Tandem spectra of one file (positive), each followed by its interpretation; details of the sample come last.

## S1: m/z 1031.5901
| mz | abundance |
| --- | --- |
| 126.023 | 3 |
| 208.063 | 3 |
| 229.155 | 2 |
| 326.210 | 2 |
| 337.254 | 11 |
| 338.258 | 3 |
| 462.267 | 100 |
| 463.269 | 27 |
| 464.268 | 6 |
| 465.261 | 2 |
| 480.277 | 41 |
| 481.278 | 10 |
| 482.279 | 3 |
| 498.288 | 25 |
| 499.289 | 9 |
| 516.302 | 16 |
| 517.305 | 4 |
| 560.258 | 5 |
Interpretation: Composition C52H91N2O14S2+; not identified further. Estimated probability 1.00. Elutes at 7.8 min.
Chance of each structure for C26H45NO7S [2M+H]+: Taurocholic acid, CC(CCC(=O)NCCS(=O)(=O)O)C1CCC2C3C(O)CC4CC(O)CCC4(C)C3CC(O)C12C: 30% | CC1CC(O)CC2CC(O)C3C(CC(O)C4(C)C(C(C)CCC(=O)NCCS(=O)(=O)O)CCC34)C12: 3% | other: 67%

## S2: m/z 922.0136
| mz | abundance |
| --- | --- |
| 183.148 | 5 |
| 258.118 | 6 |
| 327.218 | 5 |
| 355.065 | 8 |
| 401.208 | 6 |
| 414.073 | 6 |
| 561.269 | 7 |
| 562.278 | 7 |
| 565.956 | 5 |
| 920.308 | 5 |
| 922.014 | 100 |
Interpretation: Not annotated. Elutes at 10.1 min.

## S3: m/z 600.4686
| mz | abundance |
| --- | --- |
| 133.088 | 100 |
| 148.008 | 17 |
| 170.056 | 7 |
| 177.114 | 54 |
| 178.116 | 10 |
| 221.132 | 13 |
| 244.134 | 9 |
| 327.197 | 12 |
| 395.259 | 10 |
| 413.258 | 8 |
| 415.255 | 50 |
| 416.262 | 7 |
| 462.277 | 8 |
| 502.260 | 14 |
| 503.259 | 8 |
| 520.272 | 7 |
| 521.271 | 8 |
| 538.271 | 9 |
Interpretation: Composition C30H66NO10+; not identified further. Estimated probability 1.00. Elutes at 9.1 min.
Peaks: 244.134 C15H18NO2+ | 415.255 C18H39O10+

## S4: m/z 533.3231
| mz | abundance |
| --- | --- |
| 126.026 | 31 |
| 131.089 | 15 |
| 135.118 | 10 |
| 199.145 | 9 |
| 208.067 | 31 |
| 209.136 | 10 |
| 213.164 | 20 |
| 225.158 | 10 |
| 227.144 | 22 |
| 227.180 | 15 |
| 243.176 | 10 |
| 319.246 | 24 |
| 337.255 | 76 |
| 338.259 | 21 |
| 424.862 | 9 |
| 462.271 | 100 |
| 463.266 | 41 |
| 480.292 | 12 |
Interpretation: Level 3: C26H45NO7S | [M+NH4]+ | Taurocholic acid or isomer | CC(CCC(=O)NCCS(=O)(=O)O)C1CCC2C3C(O)CC4CC(O)CCC4(C)C3CC(O)C12C. Elutes at 13.7 min.
Peaks: 126.026 C5H6N2S+• | 199.145 C10H19N2O2+ | 208.067 C10H12N2OS+• | 209.136 C13H21S+ | 213.164 C16H21+ | 227.144 C16H19O+ | 227.180 C17H23+ | 243.176 C17H23O+ | 319.246 C21H35S+ | 462.271 C26H40NO4S+ (loss of H9NO3) | 463.266 C25H39N2O4S+ (loss of CH10O3)

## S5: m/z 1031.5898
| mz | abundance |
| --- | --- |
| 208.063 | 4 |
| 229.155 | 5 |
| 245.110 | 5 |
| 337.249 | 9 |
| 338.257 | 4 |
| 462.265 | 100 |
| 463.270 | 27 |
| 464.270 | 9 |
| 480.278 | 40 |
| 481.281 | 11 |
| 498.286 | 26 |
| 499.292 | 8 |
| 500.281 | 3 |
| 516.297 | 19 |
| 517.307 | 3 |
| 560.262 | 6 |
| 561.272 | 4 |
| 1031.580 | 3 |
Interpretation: Composition C52H91N2O14S2+; not identified further. Class: Steroids and steroid derivatives. Estimated probability 1.00. Elutes at 7.2 min.
Peaks: 229.155 C11H21N2O3+ | 337.249 C19H33N2O3+ | 462.265 C29H36NO4+
Chance of each structure for C26H45NO7S [2M+H]+: Taurocholic acid, CC(CCC(=O)NCCS(=O)(=O)O)C1CCC2C3C(O)CC4CC(O)CCC4(C)C3CC(O)C12C: 30% | CC1CC(O)CC2CC(O)C3C(CC(O)C4(C)C(C(C)CCC(=O)NCCS(=O)(=O)O)CCC34)C12: 3% | other: 67%

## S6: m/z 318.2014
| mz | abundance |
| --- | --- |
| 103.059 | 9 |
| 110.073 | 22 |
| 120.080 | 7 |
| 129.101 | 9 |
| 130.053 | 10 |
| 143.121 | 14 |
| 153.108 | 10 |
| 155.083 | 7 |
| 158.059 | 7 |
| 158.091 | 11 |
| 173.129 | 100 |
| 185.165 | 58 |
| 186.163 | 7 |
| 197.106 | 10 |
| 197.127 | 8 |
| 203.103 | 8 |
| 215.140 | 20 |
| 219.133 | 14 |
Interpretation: Likely formula C14H27N3O5 ([M+H]+, ion C14H28N3O5+). Estimated probability 0.94. Elutes at 2.3 min.
Peaks: 120.080 C8H10N+ | 130.053 C8H6N2+• | 173.129 C8H17N2O2+ | 185.165 C10H21N2O+ | 203.103 C8H15N2O4+ | 215.140 C10H19N2O3+

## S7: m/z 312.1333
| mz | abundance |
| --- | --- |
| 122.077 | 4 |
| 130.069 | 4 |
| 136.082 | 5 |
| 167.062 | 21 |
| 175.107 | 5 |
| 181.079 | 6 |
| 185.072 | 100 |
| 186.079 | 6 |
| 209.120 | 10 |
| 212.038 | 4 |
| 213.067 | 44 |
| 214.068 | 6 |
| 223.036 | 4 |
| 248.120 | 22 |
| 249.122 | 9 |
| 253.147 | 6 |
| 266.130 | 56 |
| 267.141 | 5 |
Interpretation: Likely formula C17H17N3O3 ([M+H]+, ion C17H18N3O3+). Estimated probability 0.95. Elutes at 8.7 min.
Peaks: 185.072 C11H9N2O+ | 213.067 C12H9N2O2+ (loss of C5H9NO) | 248.120 C16H14N3+ (loss of CH2O2 + H2O) | 266.130 C16H16N3O+ (loss of CH2O2)
Chance of each structure for C17H17N3O3 [M+H]+: CC(C)C(NC(=O)c1cc2c(cn1)[nH]c1ccccc12)C(=O)O: 31% | CC(C)C(NC(=O)c1nccc2c1[nH]c1ccccc12)C(=O)O (in silico): 9% | other: 60%

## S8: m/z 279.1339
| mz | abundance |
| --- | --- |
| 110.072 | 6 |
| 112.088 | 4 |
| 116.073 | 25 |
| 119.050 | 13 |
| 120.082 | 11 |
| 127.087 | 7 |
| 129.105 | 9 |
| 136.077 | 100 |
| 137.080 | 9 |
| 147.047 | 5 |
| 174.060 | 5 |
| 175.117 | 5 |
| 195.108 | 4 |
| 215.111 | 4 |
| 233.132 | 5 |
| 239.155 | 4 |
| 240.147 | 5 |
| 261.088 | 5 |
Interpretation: Likely formula C14H18N2O4 ([M+H]+, ion C14H19N2O4+). Estimated probability 0.92. Elutes at 3.3 min.
Peaks: 119.050 C8H7O+ | 120.082 C8H10N+ | 127.087 C6H11N2O+ | 136.077 C8H10NO+

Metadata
Sample origin: Cutibacterium acnes
Acquired on: maXis
Strain: KPA171202
Method: C18 reversed phase, ESI positive, maXis Q-TOF
Setting: anaerobic culture
Medium: BHI liquid medium
Material: culture supernatant XAD16 extract
Treatment: monoculture
Study: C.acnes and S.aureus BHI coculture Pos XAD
